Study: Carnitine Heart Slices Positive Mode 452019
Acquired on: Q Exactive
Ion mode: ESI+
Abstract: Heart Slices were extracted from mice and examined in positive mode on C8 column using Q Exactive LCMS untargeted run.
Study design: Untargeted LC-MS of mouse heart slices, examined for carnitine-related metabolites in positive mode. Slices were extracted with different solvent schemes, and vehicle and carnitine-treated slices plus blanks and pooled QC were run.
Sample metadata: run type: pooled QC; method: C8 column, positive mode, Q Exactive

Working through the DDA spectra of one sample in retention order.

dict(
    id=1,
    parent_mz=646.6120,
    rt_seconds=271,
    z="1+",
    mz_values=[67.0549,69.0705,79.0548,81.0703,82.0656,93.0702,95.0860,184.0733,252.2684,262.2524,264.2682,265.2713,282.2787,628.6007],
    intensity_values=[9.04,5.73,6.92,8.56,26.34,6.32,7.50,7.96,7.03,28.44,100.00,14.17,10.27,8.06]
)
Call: Cer 18:1;O2/24:2, C42H79NO3, [M+H]+; ceramide by its class-specific fragments. Double-bond positions are not determined.
Peak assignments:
- 67.0549: C5H7+
- 69.0705: C5H9+
- 79.0548: C6H7+
- 81.0703: C6H9+
- 82.0656: C5H8N+
- 93.0702: C7H9+
- 95.0860: C7H11+
- 252.2684: C17H34N+
- 262.2524: C18H32N+
- 264.2682: C18H34N+
- 282.2787: C18H36NO+

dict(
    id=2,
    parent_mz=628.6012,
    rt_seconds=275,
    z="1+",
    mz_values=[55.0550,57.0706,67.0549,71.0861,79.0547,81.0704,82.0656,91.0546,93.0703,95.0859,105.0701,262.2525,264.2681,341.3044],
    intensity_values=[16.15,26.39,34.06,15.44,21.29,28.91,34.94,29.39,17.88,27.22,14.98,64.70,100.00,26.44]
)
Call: Lipid: Cer 42:3;O2 (C42H79NO3, [M+H-H2O]+).
Peak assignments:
- 55.0550: C4H7+
- 57.0706: C4H9+
- 67.0549: C5H7+
- 71.0861: C5H11+
- 79.0547: C6H7+
- 81.0704: C6H9+
- 82.0656: C5H8N+
- 91.0546: C7H7+
- 93.0703: C7H9+
- 95.0859: C7H11+
- 105.0701: C8H9+
- 262.2525: C18H32N+
- 264.2681: C18H34N+

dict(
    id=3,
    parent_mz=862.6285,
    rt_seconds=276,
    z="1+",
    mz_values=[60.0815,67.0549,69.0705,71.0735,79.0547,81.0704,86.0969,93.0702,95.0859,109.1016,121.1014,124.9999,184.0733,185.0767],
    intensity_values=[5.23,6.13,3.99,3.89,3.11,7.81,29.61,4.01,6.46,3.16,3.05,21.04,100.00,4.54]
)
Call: phosphatidylcholine; PC 42:6; C50H88NO8P; [M+H]+. Sum composition; the individual chains are not resolved.
Peak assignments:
- 60.0815: C3H10N+
- 67.0549: C5H7+
- 81.0704: C6H9+
- 86.0969: C5H12N+
- 93.0702: C7H9+
- 95.0859: C7H11+
- 124.9999: C2H6O4P+
- 184.0733: C5H15NO4P+

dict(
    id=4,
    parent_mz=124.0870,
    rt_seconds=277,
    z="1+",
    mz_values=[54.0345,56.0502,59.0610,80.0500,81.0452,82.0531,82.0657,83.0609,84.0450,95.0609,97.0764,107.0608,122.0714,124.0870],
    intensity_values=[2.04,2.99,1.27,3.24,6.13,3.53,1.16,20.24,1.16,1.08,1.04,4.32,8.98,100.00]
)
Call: Composition C6H10N3+; not identified further. Estimated probability 1.00.
Peak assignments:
- 54.0345: C3H4N+ loss of C3H6N2
- 56.0502: C3H6N+ loss of C3H4N2
- 59.0610: C2H7N2+ loss of C4H3N
- 80.0500: C5H6N+ loss of CH4N2
- 81.0452: C4H5N2+ loss of C2H5N
- 82.0657: C5H8N+ loss of CH2N2
- 83.0609: C4H7N2+ loss of C2H3N
- 95.0609: C5H7N2+ loss of CH3N
- 97.0764: C5H9N2+ loss of HCN
- 107.0608: C6H7N2+ loss of NH3
- 124.0870: precursor

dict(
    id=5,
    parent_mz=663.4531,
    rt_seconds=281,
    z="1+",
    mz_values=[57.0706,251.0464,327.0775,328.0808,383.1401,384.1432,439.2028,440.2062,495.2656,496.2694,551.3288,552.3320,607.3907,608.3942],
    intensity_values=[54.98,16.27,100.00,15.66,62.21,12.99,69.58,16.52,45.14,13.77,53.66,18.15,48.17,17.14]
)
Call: Tentative: Tris(2,4-di-tert-butylphenyl)phosphate (C42H63O4P, [M+H]+), CC(C)(C)c1cc(C(C)(C)C)ccc1OP(=O)(Oc1ccc(C(C)(C)C)cc1C(C)(C)C)Oc1ccc(C(C)(C)C)cc1C(C)(C)C, or a close isomer. (Organic acids and derivatives / Organic phosphoric acids and derivatives).
Peak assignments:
- 327.0775: C18H16O4P+
- 383.1401: C22H24O4P+
- 439.2028: C26H32O4P+
- 495.2656: C30H40O4P+ loss of C12H24
- 551.3288: C34H48O4P+ loss of C8H16
- 607.3907: C38H56O4P+ loss of C4H8

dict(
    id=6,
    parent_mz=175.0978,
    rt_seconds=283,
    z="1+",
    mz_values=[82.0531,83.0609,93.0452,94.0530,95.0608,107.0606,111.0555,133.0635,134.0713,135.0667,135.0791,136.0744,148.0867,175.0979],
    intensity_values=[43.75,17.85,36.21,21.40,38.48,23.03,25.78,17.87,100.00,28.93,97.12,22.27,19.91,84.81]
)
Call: Composition C9H11N4+; not identified further. Estimated probability 0.99.
Peak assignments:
- 83.0609: C4H7N2+ loss of C5H4N2
- 93.0452: C5H5N2+ loss of C4H6N2
- 94.0530: C5H6N2+•
- 95.0608: C5H7N2+ loss of C4H4N2
- 107.0606: C6H7N2+ loss of C3H4N2
- 133.0635: C7H7N3+•
- 134.0713: C7H8N3+ loss of C2H3N
- 135.0667: C6H7N4+ loss of C3H4
- 135.0791: C7H9N3+•
- 148.0867: C8H10N3+ loss of HCN
- 175.0979: precursor

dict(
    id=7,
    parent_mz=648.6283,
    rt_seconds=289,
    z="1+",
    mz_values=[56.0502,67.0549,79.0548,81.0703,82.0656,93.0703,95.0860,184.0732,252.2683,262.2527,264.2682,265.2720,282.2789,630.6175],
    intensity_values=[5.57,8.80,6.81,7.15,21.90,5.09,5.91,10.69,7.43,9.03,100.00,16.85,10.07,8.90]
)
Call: Fragments are those of a ceramide. Mass fits Cer 18:1;O2/24:1, C42H81NO3, as [M+H]+.
Peak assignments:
- 56.0502: C3H6N+
- 67.0549: C5H7+
- 79.0548: C6H7+
- 81.0703: C6H9+
- 82.0656: C5H8N+
- 93.0703: C7H9+
- 95.0860: C7H11+
- 252.2683: C17H34N+
- 262.2527: C18H32N+
- 264.2682: C18H34N+
- 282.2789: C18H36NO+
- 630.6175: C42H80NO2+ loss of H2O

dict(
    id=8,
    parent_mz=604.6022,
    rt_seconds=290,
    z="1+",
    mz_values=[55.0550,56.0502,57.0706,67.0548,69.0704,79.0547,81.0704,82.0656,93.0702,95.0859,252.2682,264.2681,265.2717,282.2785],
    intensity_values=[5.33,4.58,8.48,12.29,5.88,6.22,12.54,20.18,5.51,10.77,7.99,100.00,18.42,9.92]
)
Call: Head-group and chain ions give ceramide: Cer 18:1;O2/22:0, C40H79NO3, [M+H-H2O]+.
Peak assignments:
- 55.0550: C4H7+
- 56.0502: C3H6N+
- 57.0706: C4H9+
- 67.0548: C5H7+
- 69.0704: C5H9+
- 79.0547: C6H7+
- 81.0704: C6H9+
- 82.0656: C5H8N+
- 93.0702: C7H9+
- 95.0859: C7H11+
- 252.2682: C17H34N+
- 264.2681: C18H34N+
